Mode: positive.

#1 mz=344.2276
44.0485,6;
45.0337,46 [C2H5O+];
45.0444,27;
73.0655,11 [C4H9O+];
85.0266,7;
86.0569,5;
87.0441,10 [C4H7O2+];
89.0598,100 [C4H9O2+ from *CCOCCO];
94.0382,6;
100.1098,4;
115.0568,6;
133.0860,32 [C6H13O3+ from *CCOCCOCCO];
135.1134,6;
177.1115,10 [C8H17O4+ from *CCOCCOCCOCCO];
202.1105,8;
203.1037,4;
245.1533,6;
254.1944,5;
288.0997,5;
313.2257,4
Annotation: C14H30O8, seen as [M+NH4]+; assigned to heptaethylene glycol, OCCOCCOCCOCCOCCOCCOCCO. Likely class: Organooxygen compounds. Estimated probability 0.92. It comes off at 132.6 min.
Candidates for C14H30O8 [M+NH4]+, with the chance of each: heptaethylene glycol, OCCOCCOCCOCCOCCOCCOCCO, p=0.92; none of these, p=0.08

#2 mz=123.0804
43.0177,25 [C2H3O+ loss of C6H8];
53.0394,8 [C4H5+ loss of C4H6O];
54.0337,1;
55.0180,6 [C3H3O+ loss of C5H8];
55.0559,3;
65.0401,11;
67.0543,28 [C5H7+ loss of C3H4O];
69.0703,2 [C5H9+ loss of C3H2O];
77.0384,7 [C6H5+ loss of C2H6O];
79.0516,1;
81.0697,16 [C6H9+ loss of C2H2O];
93.0706,10 [C7H9+ loss of CH2O];
95.0478,4 [C6H7O+ loss of C2H4];
95.0824,6;
105.0684,8;
106.0657,8;
108.0566,17 [C7H8O+•];
121.0673,1;
123.0796,100 [C8H11O+ (precursor)]
Annotation: The ion is C8H11O+. Estimated probability 1.00. It comes off at 131.6 min.

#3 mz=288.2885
43.0546,16 [C3H7+];
57.0693,20 [C4H9+];
59.0510,6;
71.0500,12 [C4H7O+];
71.0842,11 [C5H11+];
88.0767,15;
99.0427,10;
101.0607,22 [C5H9O2+];
106.0871,64;
113.0601,7;
116.0709,10;
135.1170,7 [C10H15+];
159.1129,4;
182.0872,17;
211.0763,7;
272.1935,3;
288.2885,100 [C17H38NO2+ (precursor)]
Annotation: The ion is C17H38NO2+. Likely class: Fatty Acyls. Estimated probability 0.97. It comes off at 137.5 min.

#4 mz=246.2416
43.0174,13 [C2H3O+];
43.0539,12 [C3H7+];
55.0544,17 [C4H7+];
55.0712,3;
57.0694,23 [C4H9+];
70.0632,2;
71.0859,5 [C5H11+];
88.0744,14 [C4H10NO+];
100.0742,6;
106.0868,32 [C4H12NO2+];
124.0860,14;
162.1029,2;
164.0804,3;
228.1953,5;
246.2420,100 [C14H32NO2+ (precursor)]
Annotation: The ion is C14H32NO2+. Likely class: Fatty Acyls. Estimated probability 0.98. It comes off at 135.5 min.
Candidates, with the chance of each: Myristic acid, CCCCCCCCCCCCCC(=O)O as [M+NH4]+, p=0.30; 2-[decyl(2-hydroxyethyl)amino]ethanol, CCCCCCCCCCN(CCO)CCO as [M+H]+, p=0.06; none of these, p=0.64

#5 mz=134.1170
45.0348,6;
64.9274,11;
72.0808,8 [C4H10N+ loss of C2H6O2];
74.0582,5;
86.0969,100 [C5H12N+ loss of CH4O2]
Annotation: C6H16NO2+; most likely C6H15NO2 as [M+H]+. No structure assigned. Estimated probability 0.91. It comes off at 136.1 min.

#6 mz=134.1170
64.9270,19;
79.0540,8;
86.0965,100 [C5H12N+ loss of CH4O2];
107.0606,13;
134.1152,9
Annotation: C6H16NO2+; most likely C6H15NO2 as [M+H]+. No structure assigned. Estimated probability 0.95. It comes off at 137.4 min.

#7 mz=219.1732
55.0536,5 [C4H7+];
57.0706,100 [C4H9+];
91.0547,6 [C7H7+];
119.0863,8 [C9H11+];
145.0265,6;
161.1325,5 [C12H17+ loss of C3H6O];
163.1099,21;
177.1266,5 [C12H17O+ loss of C3H6];
201.1272,8;
219.1732,52 [C15H23O+ (precursor)]
Annotation: C15H23O+; most likely C15H22O as [M+H]+. No structure assigned. Estimated probability 0.93. It comes off at 131.8 min.
Candidates for C15H22O [M+H]+, with the chance of each: 3,5-Di-tert-butylbenzaldehyde, CC(C)(C)c1cc(C=O)cc(C(C)(C)C)c1, p=0.13; none of these, p=0.87

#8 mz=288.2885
43.0536,6 [C3H7+];
45.0441,12;
57.0705,32 [C4H9+];
85.0975,4;
88.0751,38;
102.0563,3;
106.0867,70;
116.0688,34;
244.2607,3;
270.2303,7;
288.2895,100 [C17H38NO2+ (precursor)]
Annotation: The ion is C17H38NO2+. Estimated probability 1.00. It comes off at 130.8 min.

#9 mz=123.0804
41.0384,10 [C3H5+ loss of C5H6O];
43.0185,100 [C2H3O+ loss of C6H8];
43.0536,8 [C3H7+ loss of C5H4O];
52.0188,12;
55.0550,12 [C4H7+ loss of C4H4O];
66.0451,10;
67.0282,20;
67.0539,33 [C5H7+ loss of C3H4O];
77.0382,33 [C6H5+ loss of C2H6O];
79.0534,10 [C6H7+ loss of C2H4O];
81.0695,31 [C6H9+ loss of C2H2O];
93.0712,15;
95.0591,25;
105.0709,14 [C8H9+ loss of H2O];
123.0797,82 [C8H11O+ (precursor)]
Annotation: The ion is C8H11O+. Estimated probability 1.00. It comes off at 129.8 min.

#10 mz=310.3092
43.0178,13 [C2H3O+];
57.0701,52 [C4H9+];
69.0697,100 [C5H9+];
74.0577,10;
79.0527,12;
83.0853,33 [C6H11+];
85.1005,8 [C6H13+];
89.0570,7;
95.0417,12;
95.0835,23;
97.1012,19 [C7H13+];
98.9829,6;
109.0997,15;
111.0799,17 [C7H11O+];
111.1184,12;
121.0998,10 [C9H13+];
129.0566,12;
163.1470,7 [C12H19+];
177.1601,9;
182.1978,16;
207.2131,8;
216.9468,12;
221.2186,7;
223.1995,10;
225.2158,12;
238.1336,12;
293.2823,5 [C20H37O+ loss of NH3];
310.3078,26 [C20H40NO+ (precursor)]
Annotation: The ion is C20H40NO+. Estimated probability 0.97. It comes off at 137.6 min.

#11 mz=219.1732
41.0385,18 [C3H5+];
43.0537,7 [C3H7+];
45.0347,13 [C2H5O+];
55.0534,17 [C4H7+];
57.0710,71 [C4H9+];
58.0765,3;
69.0688,7 [C5H9+];
110.0683,9;
119.0878,17;
123.0811,4 [C8H11O+ loss of C7H12];
145.0977,11;
146.1086,10 [C11H14+•];
161.1345,7;
163.1064,10;
169.0635,21;
201.1202,6;
203.1403,6;
219.1746,100 [C15H23O+ (precursor)]
Annotation: The ion is C15H23O+. Estimated probability 1.00. It comes off at 131.2 min.
Candidates for C15H22O [M+H]+, with the chance of each: C=C1C=C(C(C)(C)C)C(=O)C(C(C)(C)C)=C1, p=0.08; 3,5-Di-tert-butylbenzaldehyde, CC(C)(C)c1cc(C=O)cc(C(C)(C)C)c1, p=0.05; none of these, p=0.87

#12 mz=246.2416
42.0339,15 [C2H4N+];
43.0183,11 [C2H3O+];
43.0291,3;
70.0648,21 [C4H8N+];
71.0858,2 [C5H11+];
88.0752,29 [C4H10NO+];
102.0906,14 [C5H12NO+];
106.0854,32 [C4H12NO2+];
131.0818,12;
187.0938,5;
228.1943,2;
228.2206,11;
246.2422,100 [C14H32NO2+ (precursor)]
Annotation: The ion is C14H32NO2+. Estimated probability 0.98. It comes off at 133.5 min.
Candidates, with the chance of each: Myristic acid, CCCCCCCCCCCCCC(=O)O as [M+NH4]+, p=0.30; 2-[decyl(2-hydroxyethyl)amino]ethanol, CCCCCCCCCCN(CCO)CCO as [M+H]+, p=0.30; none of these, p=0.40

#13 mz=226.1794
55.0184,36 [C3H3O+];
55.0543,92 [C4H7+];
57.0703,11 [C4H9+];
58.0721,30;
67.0554,28 [C5H7+];
69.0710,49 [C5H9+];
81.0699,59 [C6H9+];
83.0864,100 [C6H11+];
86.0596,24 [C4H8NO+];
93.0710,52 [C7H9+];
95.0867,81 [C7H11+];
105.0692,19 [C8H9+];
109.0647,30 [C7H9O+];
110.0588,35 [C6H8NO+];
111.0805,23 [C7H11O+];
113.0965,24 [C7H13O+];
121.1020,24 [C9H13+];
125.0973,25;
138.1258,41;
147.1150,10;
152.1075,11 [C9H14NO+ loss of C4H10O];
163.1400,9;
171.1158,32;
173.1275,21;
180.1780,21;
191.1379,9;
209.0635,16;
210.1794,19
Annotation: C13H24NO2+; most likely C13H23NO2 as [M+H]+. No structure assigned. Estimated probability 0.92. It comes off at 130.3 min.

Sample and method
Source: Homo sapiens
Instrument: 6545 Q-TOF LC/MS
Project: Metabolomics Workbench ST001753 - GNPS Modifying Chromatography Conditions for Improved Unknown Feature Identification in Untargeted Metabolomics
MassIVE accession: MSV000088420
